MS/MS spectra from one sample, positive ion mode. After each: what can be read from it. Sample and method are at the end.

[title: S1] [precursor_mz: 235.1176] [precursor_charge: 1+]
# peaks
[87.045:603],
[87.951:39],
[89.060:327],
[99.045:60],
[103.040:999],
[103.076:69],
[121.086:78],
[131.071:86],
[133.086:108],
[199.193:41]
C10H19O6+; most likely C10H18O6 as [M+H]+. No structure assigned. Estimated probability 0.71. Observed at 2.1 min.
Peaks: 87.045: C4H7O2+ (C6H12O4 lost); 89.060: C4H9O2+ (C6H10O4 lost); 99.045: C5H7O2+ (C5H12O4 lost); 103.040: C4H7O3+ (C6H12O3 lost); 103.076: C5H11O2+ (C5H8O4 lost); 121.086: C5H13O3+ (C5H6O3 lost); 131.071: C6H11O3+ (C4H8O3 lost); 133.086: C6H13O3+ (C4H6O3 lost)
Candidates, with the chance of each: O=C1COCCOCCOCCOCCO1 as [M+H]+ (in silico) (12%); O=C(CO)OCCOCCOCCOCCO as [M+H-H2O]+ (5%); something else (83%)

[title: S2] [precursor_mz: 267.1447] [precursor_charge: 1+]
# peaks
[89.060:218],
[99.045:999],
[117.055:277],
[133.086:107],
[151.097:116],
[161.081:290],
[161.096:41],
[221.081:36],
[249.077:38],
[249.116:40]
C11H23O7+; most likely C11H22O7 as [M+H]+. No structure assigned. Estimated probability 0.96. Observed at 2.6 min.
Peaks: 89.060: C4H9O2+ (C7H14O5 lost); 99.045: C5H7O2+ (C6H16O5 lost); 117.055: C5H9O3+ (C6H14O4 lost); 133.086: C6H13O3+ (C5H10O4 lost); 151.097: C6H15O4+ (C5H8O3 lost); 161.081: C7H13O4+ (C4H10O3 lost)

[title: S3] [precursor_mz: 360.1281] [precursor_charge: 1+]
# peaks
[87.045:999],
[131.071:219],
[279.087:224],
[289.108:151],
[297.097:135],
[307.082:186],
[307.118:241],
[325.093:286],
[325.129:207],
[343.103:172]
C15H22NO9+; most likely C15H18O9 as [M+NH4]+. No structure assigned. Estimated probability 0.95. Observed at 2.7 min.
Peaks: 87.045: C4H7O2+; 131.071: C6H11O3+; 279.087: C14H15O6+ (CH7NO3 lost); 297.097: C14H17O7+ (CH5NO2 lost); 307.082: C15H15O7+ (2 H2O + NH3 lost); 325.093: C15H17O8+ (H2O + NH3 lost); 343.103: C15H19O9+ (NH3 lost)

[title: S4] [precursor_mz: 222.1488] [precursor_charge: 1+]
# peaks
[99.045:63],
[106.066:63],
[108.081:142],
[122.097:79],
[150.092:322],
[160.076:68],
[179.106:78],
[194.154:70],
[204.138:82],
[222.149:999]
Composition C13H20NO2+; not identified further. Estimated probability 1.00. Observed at 2.7 min.
Peaks: 99.045: C5H7O2+ (C8H13N lost); 106.066: C7H8N+ (C6H12O2 lost); 108.081: C7H10N+ (C6H10O2 lost); 122.097: C8H12N+ (C5H8O2 lost); 150.092: C9H12NO+ (C4H8O lost); 160.076: C10H10NO+ (C3H10O lost); 194.154: C12H20NO+ (CO lost); 204.138: C13H18NO+ (H2O lost); 222.149: C13H20NO2+ (precursor)

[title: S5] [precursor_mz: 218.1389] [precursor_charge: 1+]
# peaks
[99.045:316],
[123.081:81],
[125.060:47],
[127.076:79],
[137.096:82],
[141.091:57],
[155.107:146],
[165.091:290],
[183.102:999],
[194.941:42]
C10H20NO4+; most likely C10H16O4 as [M+NH4]+. No structure assigned. Estimated probability 0.99. Observed at 2.8 min.
Peaks: 99.045: C5H7O2+ (C5H13NO2 lost); 123.081: C8H11O+ (C2H9NO3 lost); 125.060: C7H9O2+ (C3H11NO2 lost); 127.076: C7H11O2+ (C3H9NO2 lost); 137.096: C9H13O+ (CH7NO3 lost); 141.091: C8H13O2+ (C2H7NO2 lost); 155.107: C9H15O2+ (CH5NO2 lost); 165.091: C10H13O2+ (2 H2O + NH3 lost); 183.102: C10H15O3+ (H2O + NH3 lost)
Candidates for C10H16O4 [M+NH4]+, with the chance of each: 6,9-dioxo-decanoic acid, CC(=O)CCC(=O)CCCCC(=O)O (18%); something else (82%)

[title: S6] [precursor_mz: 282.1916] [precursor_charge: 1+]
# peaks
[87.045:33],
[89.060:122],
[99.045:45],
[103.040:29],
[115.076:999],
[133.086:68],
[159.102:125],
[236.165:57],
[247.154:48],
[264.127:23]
C12H28NO6+; most likely C12H24O6 as [M+NH4]+. No structure assigned. Estimated probability 0.99. Observed at 3.0 min.
Peaks: 89.060: C4H9O2+ (C8H19NO4 lost); 99.045: C5H7O2+ (C7H21NO4 lost); 115.076: C6H11O2+ (C6H17NO4 lost); 133.086: C6H13O3+ (C6H15NO3 lost); 247.154: C12H23O5+ (H2O + NH3 lost)
Candidates for C12H24O6 [M+NH4]+, with the chance of each: 2-[2-[2-(2-hydroxyethoxy)ethoxy]ethoxy]ethyl butanoate, CCCC(=O)OCCOCCOCCOCCO (26%); CC(=O)CCOCCOCCOCCOCCO (13%); CC(C)C(=O)OCCOCCOCCOCCO (13%); something else (48%)

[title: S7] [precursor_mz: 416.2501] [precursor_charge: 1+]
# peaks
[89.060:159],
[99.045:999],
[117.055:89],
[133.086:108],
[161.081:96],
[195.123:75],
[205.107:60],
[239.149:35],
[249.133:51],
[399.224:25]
C17H38NO10+; most likely C17H34O10 as [M+NH4]+. No structure assigned. Likely class: Carboxylic acids and derivatives. Estimated probability 0.91. Observed at 3.0 min.
Peaks: 89.060: C4H9O2+; 99.045: C5H7O2+; 117.055: C5H9O3+; 133.086: C6H13O3+; 161.081: C7H13O4+; 195.123: C8H19O5+; 205.107: C9H17O5+
Candidates for C17H34O10 [M+NH4]+, with the chance of each: O=C(O)CCOCCOCCOCCOCCOCCOCCOCCO (26%); O=C(CCOCCOCCOCCOCCOCCOCCO)OCCO (in silico) (5%); O=C(CCOCCOCCOCCOCCO)OCCOCCOCCO (in silico) (3%); something else (66%)

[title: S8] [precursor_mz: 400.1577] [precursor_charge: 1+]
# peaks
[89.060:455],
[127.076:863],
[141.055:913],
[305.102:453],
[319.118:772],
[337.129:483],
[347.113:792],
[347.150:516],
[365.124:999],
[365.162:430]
Composition C18H26NO9+; not identified further. Estimated probability 1.00. Observed at 3.1 min.
Peaks: 89.060: C4H9O2+; 127.076: C7H11O2+; 141.055: C7H9O3+; 305.102: C16H17O6+ (C2H9NO3 lost); 319.118: C17H19O6+ (CH7NO3 lost); 337.129: C17H21O7+ (CH5NO2 lost); 347.113: C18H19O7+ (2 H2O + NH3 lost); 365.124: C18H21O8+ (H2O + NH3 lost)

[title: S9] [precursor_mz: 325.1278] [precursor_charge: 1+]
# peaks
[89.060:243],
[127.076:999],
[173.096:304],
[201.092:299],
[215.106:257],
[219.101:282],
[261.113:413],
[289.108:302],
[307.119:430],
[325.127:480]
Composition C16H21O7+; not identified further. Estimated probability 1.00. Observed at 3.1 min.
Peaks: 89.060: C4H9O2+; 127.076: C7H11O2+ (C9H10O5 lost); 173.096: C12H13O+ (C4H8O6 lost); 201.092: C13H13O2+ (C3H8O5 lost); 215.106: C14H15O2+ (C2H6O5 lost); 261.113: C15H17O4+ (CH2O2 + H2O lost); 289.108: C16H17O5+ (2 H2O lost); 307.119: C16H19O6+ (H2O lost); 325.127: C16H21O7+ (precursor)

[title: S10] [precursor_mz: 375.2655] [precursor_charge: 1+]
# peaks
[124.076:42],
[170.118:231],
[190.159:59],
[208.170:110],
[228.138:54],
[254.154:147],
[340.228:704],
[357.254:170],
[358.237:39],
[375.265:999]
C22H35N2O3+; most likely C22H34N2O3 as [M+H]+. No structure assigned. Estimated probability 0.84. Observed at 3.2 min.
Peaks: 124.076: C7H10NO+; 170.118: C9H16NO2+; 190.159: C13H20N+ (C9H15NO3 lost); 208.170: C13H22NO+ (C9H13NO2 lost); 228.138: C15H18NO+ (C7H17NO2 lost); 340.228: C22H30NO2+ (H2O + NH3 lost); 357.254: C22H33N2O2+ (H2O lost); 375.265: C22H35N2O3+ (precursor)

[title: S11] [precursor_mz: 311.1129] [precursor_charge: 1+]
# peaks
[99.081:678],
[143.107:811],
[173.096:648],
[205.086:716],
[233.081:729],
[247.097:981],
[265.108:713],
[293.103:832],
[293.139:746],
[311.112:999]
Composition C15H19O7+; not identified further. Estimated probability 1.00. Observed at 3.2 min.
Peaks: 99.081: C6H11O+; 143.107: C8H15O2+ (C7H4O5 lost); 173.096: C12H13O+ (C3H6O6 lost); 205.086: C12H13O3+ (C3H6O4 lost); 233.081: C13H13O4+ (C2H6O3 lost); 247.097: C14H15O4+ (CH2O2 + H2O lost); 265.108: C14H17O5+ (CH2O2 lost); 293.103: C15H17O6+ (H2O lost); 311.112: C15H19O7+ (precursor)

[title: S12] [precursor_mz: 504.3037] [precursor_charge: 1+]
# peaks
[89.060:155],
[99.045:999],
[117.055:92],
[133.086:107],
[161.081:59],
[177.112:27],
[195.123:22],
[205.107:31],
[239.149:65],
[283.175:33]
C21H46NO12+; most likely C21H42O12 as [M+NH4]+. No structure assigned. Likely class: Carboxylic acids and derivatives. Estimated probability 0.94. Observed at 3.2 min.
Peaks: 89.060: C4H9O2+; 99.045: C5H7O2+; 117.055: C5H9O3+; 133.086: C6H13O3+; 161.081: C7H13O4+; 239.149: C10H23O6+
Candidates for C21H42O12 [M+NH4]+, with the chance of each: O=C(O)CCOCCOCCOCCOCCOCCOCCOCCOCCOCCO (26%); O=C(CCOCCOCCOCCOCCOCCOCCOCCOCCO)OCCO (in silico) (7%); something else (67%)

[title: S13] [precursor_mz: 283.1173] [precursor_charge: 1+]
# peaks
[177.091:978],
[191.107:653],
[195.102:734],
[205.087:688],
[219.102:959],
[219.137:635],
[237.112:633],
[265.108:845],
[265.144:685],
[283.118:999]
Composition C14H19O6+; not identified further. Estimated probability 0.99. Observed at 3.2 min.
Peaks: 177.091: C11H13O2+ (C3H6O4 lost); 191.107: C12H15O2+ (C2H4O4 lost); 195.102: C11H15O3+ (C3H4O3 lost); 205.087: C12H13O3+ (C2H6O3 lost); 219.102: C13H15O3+ (CH2O2 + H2O lost); 265.108: C14H17O5+ (H2O lost); 283.118: C14H19O6+ (precursor)

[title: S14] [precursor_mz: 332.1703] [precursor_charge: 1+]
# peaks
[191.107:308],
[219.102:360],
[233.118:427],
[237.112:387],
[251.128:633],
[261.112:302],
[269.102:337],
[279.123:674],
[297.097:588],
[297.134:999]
C15H26NO7+; most likely C15H22O7 as [M+NH4]+. No structure assigned. Estimated probability 0.97. Observed at 3.3 min.
Peaks: 191.107: C12H15O2+ (C3H11NO5 lost); 219.102: C13H15O3+ (C2H11NO4 lost); 233.118: C14H17O3+ (CH9NO4 lost); 237.112: C13H17O4+ (C2H9NO3 lost); 251.128: C14H19O4+ (CH7NO3 lost); 261.112: C15H17O4+ (H9NO3 lost); 269.102: C13H17O6+ (C2H9NO lost); 279.123: C15H19O5+ (2 H2O + NH3 lost); 297.134: C15H21O6+ (H2O + NH3 lost)
Candidates for C15H22O7 [M+NH4]+, with the chance of each: COC(=O)C(C)C1CCC(=O)C2CCC3(C)OOC21C(O)O3 (19%); something else (81%)

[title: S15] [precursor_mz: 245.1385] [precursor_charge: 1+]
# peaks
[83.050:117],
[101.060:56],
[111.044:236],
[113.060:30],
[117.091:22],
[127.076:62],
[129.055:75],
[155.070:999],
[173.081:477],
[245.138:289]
Composition C12H21O5+; not identified further. Estimated probability 0.96. Observed at 3.3 min.
Peaks: 83.050: C5H7O+ (C7H14O4 lost); 101.060: C5H9O2+ (C7H12O3 lost); 111.044: C6H7O2+ (C6H14O3 lost); 127.076: C7H11O2+ (C5H10O3 lost); 129.055: C6H9O3+ (C6H12O2 lost); 155.070: C8H11O3+ (C4H10O2 lost); 173.081: C8H13O4+ (C4H8O lost); 245.138: C12H21O5+ (precursor)

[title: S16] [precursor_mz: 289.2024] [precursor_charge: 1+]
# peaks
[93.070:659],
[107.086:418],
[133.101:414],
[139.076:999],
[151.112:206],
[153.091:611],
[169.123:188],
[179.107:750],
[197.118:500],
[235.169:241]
Composition C15H29O5+; not identified further. Estimated probability 0.94. Observed at 3.4 min.
Peaks: 93.070: C7H9+ (C8H20O5 lost); 107.086: C8H11+ (C7H18O5 lost); 133.101: C10H13+ (C5H16O5 lost); 139.076: C8H11O2+ (C7H18O3 lost); 151.112: C10H15O+ (C5H14O4 lost); 153.091: C9H13O2+ (C6H16O3 lost); 169.123: C10H17O2+ (C5H12O3 lost); 235.169: C15H23O2+ (3 H2O lost)

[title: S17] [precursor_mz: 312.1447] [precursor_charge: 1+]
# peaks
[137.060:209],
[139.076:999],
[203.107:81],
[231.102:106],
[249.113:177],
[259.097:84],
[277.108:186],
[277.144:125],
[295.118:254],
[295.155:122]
C15H22NO6+; most likely C15H18O6 as [M+NH4]+. No structure assigned. Estimated probability 0.99. Observed at 3.5 min.
Peaks: 137.060: C8H9O2+ (C7H13NO4 lost); 139.076: C8H11O2+ (C7H11NO4 lost); 203.107: C13H15O2+ (C2H7NO4 lost); 231.102: C14H15O3+ (CH7NO3 lost); 249.113: C14H17O4+ (CH5NO2 lost); 259.097: C15H15O4+ (2 H2O + NH3 lost); 277.108: C15H17O5+ (H2O + NH3 lost); 295.118: C15H19O6+ (NH3 lost)

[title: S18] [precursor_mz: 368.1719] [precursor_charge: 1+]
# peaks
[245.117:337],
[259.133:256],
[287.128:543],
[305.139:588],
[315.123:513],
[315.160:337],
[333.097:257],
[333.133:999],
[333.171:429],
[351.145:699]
C18H26NO7+; most likely C18H22O7 as [M+NH4]+. No structure assigned. Estimated probability 0.95. Observed at 3.6 min.
Peaks: 245.117: C15H17O3+ (C3H9NO4 lost); 287.128: C17H19O4+ (CH7NO3 lost); 305.139: C17H21O5+ (CH5NO2 lost); 315.123: C18H19O5+ (2 H2O + NH3 lost); 333.133: C18H21O6+ (H2O + NH3 lost); 351.145: C18H23O7+ (NH3 lost)

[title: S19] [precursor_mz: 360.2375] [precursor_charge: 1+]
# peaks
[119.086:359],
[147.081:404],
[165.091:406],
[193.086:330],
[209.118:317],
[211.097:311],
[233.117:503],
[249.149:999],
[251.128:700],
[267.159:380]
C18H34NO6+; most likely C18H30O6 as [M+NH4]+. No structure assigned. Estimated probability 0.90. Observed at 3.6 min.
Peaks: 119.086: C9H11+; 147.081: C10H11O+; 165.091: C10H13O2+ (C8H21NO4 lost); 193.086: C11H13O3+ (C7H21NO3 lost); 249.149: C15H21O3+ (C3H13NO3 lost); 267.159: C15H23O4+ (C3H11NO2 lost)

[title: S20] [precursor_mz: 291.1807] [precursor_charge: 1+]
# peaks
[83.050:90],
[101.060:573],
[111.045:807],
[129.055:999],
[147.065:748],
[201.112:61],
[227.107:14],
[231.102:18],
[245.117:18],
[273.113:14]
C14H27O6+; most likely C14H26O6 as [M+H]+. No structure assigned. Likely class: Fatty Acyls. Estimated probability 0.99. Observed at 3.7 min.
Peaks: 83.050: C5H7O+; 101.060: C5H9O2+ (C9H18O4 lost); 111.045: C6H7O2+ (C8H20O4 lost); 129.055: C6H9O3+ (C8H18O3 lost); 147.065: C6H11O4+ (C8H16O2 lost); 201.112: C10H17O4+ (C4H10O2 lost)

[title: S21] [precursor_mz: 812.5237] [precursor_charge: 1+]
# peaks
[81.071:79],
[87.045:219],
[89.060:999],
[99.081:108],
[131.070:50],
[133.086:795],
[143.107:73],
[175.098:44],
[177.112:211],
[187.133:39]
C36H78NO18+; most likely C36H74O18 as [M+NH4]+. No structure assigned. Likely class: Organooxygen compounds. Estimated probability 0.91. Observed at 3.7 min.
Peaks: 81.071: C6H9+; 87.045: C4H7O2+; 89.060: C4H9O2+; 99.081: C6H11O+; 131.070: C6H11O3+; 133.086: C6H13O3+; 143.107: C8H15O2+; 175.098: C8H15O4+; 177.112: C8H17O4+
Candidates for C36H74O18 [M+NH4]+, with the chance of each: CCC(COCCOCCOCCOCCOCCO)(COCCOCCOCCOCCOCCO)COCCOCCOCCOCCOCCO (30%); CCC(COCCOCCOCCOCCO)(COCCOCCOCCOCCO)COCCOCCOCCOCCOCCOCCOCCO (in silico) (5%); CCC(CO)(COCCOCCOCCOCCOCCOCCOCCO)COCCOCCOCCOCCOCCOCCOCCOCCO (in silico) (4%); something else (61%)

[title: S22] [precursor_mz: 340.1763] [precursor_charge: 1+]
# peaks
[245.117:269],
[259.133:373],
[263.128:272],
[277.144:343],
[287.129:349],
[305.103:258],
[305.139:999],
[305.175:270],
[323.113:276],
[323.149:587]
C17H26NO6+; most likely C17H22O6 as [M+NH4]+. No structure assigned. Estimated probability 0.95. Observed at 3.8 min.
Peaks: 245.117: C15H17O3+ (C2H9NO3 lost); 259.133: C16H19O3+ (CH7NO3 lost); 263.128: C15H19O4+ (C2H7NO2 lost); 277.144: C16H21O4+ (CH5NO2 lost); 287.129: C17H19O4+ (2 H2O + NH3 lost); 305.139: C17H21O5+ (H2O + NH3 lost); 323.149: C17H23O6+ (NH3 lost)

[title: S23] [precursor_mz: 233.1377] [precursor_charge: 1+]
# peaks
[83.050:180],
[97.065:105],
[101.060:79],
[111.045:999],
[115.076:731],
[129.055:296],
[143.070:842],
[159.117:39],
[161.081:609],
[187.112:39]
C11H21O5+; most likely C11H20O5 as [M+H]+. No structure assigned. Estimated probability 0.99. Observed at 3.8 min.
Peaks: 83.050: C5H7O+ (C6H14O4 lost); 97.065: C6H9O+ (C5H12O4 lost); 101.060: C5H9O2+ (C6H12O3 lost); 111.045: C6H7O2+ (C5H14O3 lost); 115.076: C6H11O2+ (C5H10O3 lost); 129.055: C6H9O3+ (C5H12O2 lost); 143.070: C7H11O3+ (C4H10O2 lost); 161.081: C7H13O4+ (C4H8O lost)
Candidates for C11H20O5 [M+H]+, with the chance of each: 6-O-(4-hydroxybutyl) 1-O-methyl hexanedioate, COC(=O)CCCCC(=O)OCCCCO (26%); 7-(4-hydroxybutoxy)-7-oxoheptanoic acid, O=C(O)CCCCCC(=O)OCCCCO (16%); neopentyl glycol adipate, CC(C)(CO)COC(=O)CCCCC(=O)O (3%); something else (55%)

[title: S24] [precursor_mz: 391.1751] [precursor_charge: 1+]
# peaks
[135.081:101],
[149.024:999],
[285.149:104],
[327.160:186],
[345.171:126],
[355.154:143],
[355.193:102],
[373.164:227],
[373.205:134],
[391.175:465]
C21H27O7+; most likely C21H26O7 as [M+H]+. No structure assigned. Likely class: Prenol lipids. Estimated probability 0.81. Observed at 3.9 min.
Peaks: 135.081: C9H11O+; 149.024: C8H5O3+; 285.149: C18H21O3+ (C3H6O4 lost); 327.160: C20H23O4+ (CH2O2 + H2O lost); 345.171: C20H25O5+ (CH2O2 lost); 355.154: C21H23O5+ (2 H2O lost); 373.164: C21H25O6+ (H2O lost); 391.175: C21H27O7+ (precursor)

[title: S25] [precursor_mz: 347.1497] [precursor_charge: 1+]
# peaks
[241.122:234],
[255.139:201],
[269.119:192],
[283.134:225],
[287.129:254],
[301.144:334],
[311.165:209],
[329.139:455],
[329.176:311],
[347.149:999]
Composition C19H23O6+; not identified further. Estimated probability 1.00. Observed at 4.0 min.
Peaks: 241.122: C16H17O2+ (C3H6O4 lost); 255.139: C17H19O2+ (C2H4O4 lost); 269.119: C17H17O3+ (C2H6O3 lost); 283.134: C18H19O3+ (CH2O2 + H2O lost); 287.129: C17H19O4+ (C2H4O2 lost); 301.144: C18H21O4+ (CH2O2 lost); 329.139: C19H21O5+ (H2O lost); 347.149: C19H23O6+ (precursor)

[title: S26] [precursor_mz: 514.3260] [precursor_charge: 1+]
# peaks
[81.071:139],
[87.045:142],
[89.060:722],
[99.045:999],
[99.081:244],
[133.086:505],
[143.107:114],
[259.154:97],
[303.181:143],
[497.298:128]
C23H48NO11+; most likely C23H44O11 as [M+NH4]+. No structure assigned. Estimated probability 0.93. Observed at 4.0 min.
Peaks: 81.071: C6H9+; 87.045: C4H7O2+; 89.060: C4H9O2+; 99.045: C5H7O2+; 99.081: C6H11O+; 133.086: C6H13O3+; 143.107: C8H15O2+; 259.154: C13H23O5+; 497.298: C23H45O11+ (NH3 lost)

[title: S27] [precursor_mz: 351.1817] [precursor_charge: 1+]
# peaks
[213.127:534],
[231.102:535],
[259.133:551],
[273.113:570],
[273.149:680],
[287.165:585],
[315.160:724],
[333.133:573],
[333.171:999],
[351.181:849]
C19H27O6+; most likely C19H26O6 as [M+H]+. No structure assigned. Estimated probability 0.91. Observed at 4.1 min.
Peaks: 213.127: C15H17O+ (C4H10O5 lost); 231.102: C14H15O3+ (C5H12O3 lost); 259.133: C16H19O3+ (C3H8O3 lost); 273.113: C16H17O4+ (C3H10O2 lost); 273.149: C17H21O3+ (C2H6O3 lost); 287.165: C18H23O3+ (CH2O2 + H2O lost); 315.160: C19H23O4+ (2 H2O lost); 333.171: C19H25O5+ (H2O lost); 351.181: C19H27O6+ (precursor)

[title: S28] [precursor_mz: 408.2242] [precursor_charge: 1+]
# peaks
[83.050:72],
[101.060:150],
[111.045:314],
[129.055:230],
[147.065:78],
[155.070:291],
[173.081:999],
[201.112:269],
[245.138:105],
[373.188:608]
C18H34NO9+; most likely C18H30O9 as [M+NH4]+. No structure assigned. Estimated probability 0.99. Observed at 4.1 min.
Peaks: 83.050: C5H7O+; 101.060: C5H9O2+; 111.045: C6H7O2+; 129.055: C6H9O3+; 147.065: C6H11O4+; 155.070: C8H11O3+; 173.081: C8H13O4+; 201.112: C10H17O4+; 245.138: C12H21O5+ (C6H13NO4 lost); 373.188: C18H29O8+ (H2O + NH3 lost)
Candidates for C18H30O9 [M+NH4]+, with the chance of each: O=C(O)CCCCC(=O)OCCCCOC(=O)CCCCC(=O)OCCO (in silico) (13%); something else (87%)

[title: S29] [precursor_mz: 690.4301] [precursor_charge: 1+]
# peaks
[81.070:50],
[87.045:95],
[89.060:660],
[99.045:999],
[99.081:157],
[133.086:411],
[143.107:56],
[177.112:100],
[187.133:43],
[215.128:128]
C31H64NO15+; most likely C31H60O15 as [M+NH4]+. No structure assigned. Likely class: Organooxygen compounds. Estimated probability 0.99. Observed at 4.1 min.
Peaks: 81.070: C6H9+; 87.045: C4H7O2+; 89.060: C4H9O2+; 99.045: C5H7O2+; 99.081: C6H11O+; 133.086: C6H13O3+; 143.107: C8H15O2+; 177.112: C8H17O4+; 187.133: C10H19O3+; 215.128: C11H19O4+
Candidates for C31H60O15 [M+NH4]+, with the chance of each: C#CCOCCOCCOCCOCCOCCOCCOCCOCCOCCOCCOCCOCCOCCOCCO (19%); C=CC(=O)OCCOCCOCCOCCOCCOCCOCCOCCOCCOCCOCCOCCOCCOCC (6%); something else (75%)

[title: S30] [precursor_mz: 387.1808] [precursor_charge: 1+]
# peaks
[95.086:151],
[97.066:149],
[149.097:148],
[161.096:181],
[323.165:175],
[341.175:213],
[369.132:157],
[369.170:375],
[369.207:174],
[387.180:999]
Composition C22H27O6+; not identified further. Estimated probability 0.99. Observed at 4.1 min.
Peaks: 95.086: C7H11+; 97.066: C6H9O+; 149.097: C10H13O+; 161.096: C11H13O+; 323.165: C21H23O3+ (CH2O2 + H2O lost); 341.175: C21H25O4+ (CH2O2 lost); 369.170: C22H25O5+ (H2O lost); 387.180: C22H27O6+ (precursor)

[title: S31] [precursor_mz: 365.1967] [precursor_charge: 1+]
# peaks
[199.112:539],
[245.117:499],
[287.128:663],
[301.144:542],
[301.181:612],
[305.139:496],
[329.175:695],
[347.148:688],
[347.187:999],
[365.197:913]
Composition C20H29O6+; not identified further. Estimated probability 0.99. Observed at 4.2 min.
Peaks: 199.112: C14H15O+ (C6H14O5 lost); 287.128: C17H19O4+ (C3H10O2 lost); 301.144: C18H21O4+ (C2H8O2 lost); 301.181: C19H25O3+ (CH2O2 + H2O lost); 305.139: C17H21O5+ (C3H8O lost); 329.175: C20H25O4+ (2 H2O lost); 347.187: C20H27O5+ (H2O lost); 365.197: C20H29O6+ (precursor)

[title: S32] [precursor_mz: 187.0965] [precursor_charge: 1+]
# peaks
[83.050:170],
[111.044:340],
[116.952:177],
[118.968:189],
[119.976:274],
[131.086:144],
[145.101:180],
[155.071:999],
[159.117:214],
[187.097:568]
Composition C9H15O4+; not identified further. Estimated probability 0.99. Observed at 4.2 min.
Peaks: 83.050: C5H7O+ (C4H8O3 lost); 111.044: C6H7O2+ (C3H8O2 lost); 155.071: C8H11O3+ (CH4O lost); 187.097: C9H15O4+ (precursor)

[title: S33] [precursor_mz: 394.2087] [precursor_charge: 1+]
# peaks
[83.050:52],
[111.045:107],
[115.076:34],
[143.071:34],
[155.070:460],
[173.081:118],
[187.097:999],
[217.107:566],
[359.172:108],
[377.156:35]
C17H32NO9+; most likely C17H28O9 as [M+NH4]+. No structure assigned. Likely class: Carboxylic acids and derivatives. Estimated probability 0.99. Observed at 4.3 min.
Peaks: 83.050: C5H7O+; 111.045: C6H7O2+; 155.070: C8H11O3+; 173.081: C8H13O4+; 187.097: C9H15O4+; 217.107: C10H17O5+ (C7H15NO4 lost); 359.172: C17H27O8+ (H2O + NH3 lost)
Candidates for C17H28O9 [M+NH4]+, with the chance of each: COC(=O)CCCCC(=O)OCCOCCOC(=O)CCCCC(=O)O (in silico) (14%); something else (86%)

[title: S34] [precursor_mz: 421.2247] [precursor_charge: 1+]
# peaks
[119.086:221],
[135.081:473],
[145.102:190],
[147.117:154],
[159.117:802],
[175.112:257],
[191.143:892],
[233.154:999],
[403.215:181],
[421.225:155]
Composition C23H33O7+; not identified further. Estimated probability 0.98. Observed at 4.5 min.
Peaks: 119.086: C9H11+; 135.081: C9H11O+; 145.102: C11H13+; 147.117: C11H15+; 159.117: C12H15+; 175.112: C12H15O+; 191.143: C13H19O+; 233.154: C15H21O2+ (C8H12O5 lost); 403.215: C23H31O6+ (H2O lost); 421.225: C23H33O7+ (precursor)

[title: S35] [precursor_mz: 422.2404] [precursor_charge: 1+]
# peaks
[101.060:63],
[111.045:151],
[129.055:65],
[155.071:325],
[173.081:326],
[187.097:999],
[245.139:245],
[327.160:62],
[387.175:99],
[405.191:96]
C19H36NO9+; most likely C19H32O9 as [M+NH4]+. No structure assigned. Estimated probability 0.94. Observed at 4.5 min.
Peaks: 101.060: C5H9O2+; 111.045: C6H7O2+; 129.055: C6H9O3+; 155.071: C8H11O3+; 173.081: C8H13O4+; 187.097: C9H15O4+; 245.139: C12H21O5+ (C7H15NO4 lost)

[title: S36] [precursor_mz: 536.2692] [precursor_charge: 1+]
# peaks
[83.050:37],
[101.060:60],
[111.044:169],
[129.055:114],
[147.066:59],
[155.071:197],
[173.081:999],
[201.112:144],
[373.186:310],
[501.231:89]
C24H42NO12+; most likely C24H38O12 as [M+NH4]+. No structure assigned. Likely class: Carboxylic acids and derivatives. Estimated probability 0.97. Observed at 4.5 min.
Peaks: 101.060: C5H9O2+; 111.044: C6H7O2+; 129.055: C6H9O3+; 147.066: C6H11O4+; 155.071: C8H11O3+; 173.081: C8H13O4+; 201.112: C10H17O4+; 373.186: C18H29O8+ (C6H13NO4 lost)

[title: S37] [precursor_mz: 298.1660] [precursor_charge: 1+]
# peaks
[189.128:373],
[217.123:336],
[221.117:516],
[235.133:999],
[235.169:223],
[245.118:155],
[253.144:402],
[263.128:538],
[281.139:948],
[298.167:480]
C15H24NO5+; most likely C15H20O5 as [M+NH4]+. No structure assigned. Estimated probability 0.99. Observed at 4.6 min.
Peaks: 189.128: C13H17O+ (C2H7NO4 lost); 217.123: C14H17O2+ (CH7NO3 lost); 221.117: C13H17O3+ (C2H7NO2 lost); 235.133: C14H19O3+ (CH5NO2 lost); 245.118: C15H17O3+ (2 H2O + NH3 lost); 253.144: C14H21O4+ (CH3NO lost); 263.128: C15H19O4+ (H2O + NH3 lost); 281.139: C15H21O5+ (NH3 lost); 298.167: C15H24NO5+ (precursor)

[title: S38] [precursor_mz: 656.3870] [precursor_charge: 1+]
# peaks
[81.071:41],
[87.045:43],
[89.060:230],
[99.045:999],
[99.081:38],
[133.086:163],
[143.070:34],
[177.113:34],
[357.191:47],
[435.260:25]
C30H58NO14+; most likely C30H54O14 as [M+NH4]+. No structure assigned. Likely class: Carboxylic acids and derivatives. Estimated probability 0.99. Observed at 4.7 min.
Peaks: 81.071: C6H9+; 87.045: C4H7O2+; 89.060: C4H9O2+; 99.045: C5H7O2+; 133.086: C6H13O3+; 357.191: C18H29O7+

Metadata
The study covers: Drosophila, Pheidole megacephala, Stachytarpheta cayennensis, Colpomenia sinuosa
MS platform: Q Exactive
Latitude and longitude as deposited: 21.59 N, 157.96 W
Material: seawater dissolved organic matter
Extract: methanol (100%)
Method: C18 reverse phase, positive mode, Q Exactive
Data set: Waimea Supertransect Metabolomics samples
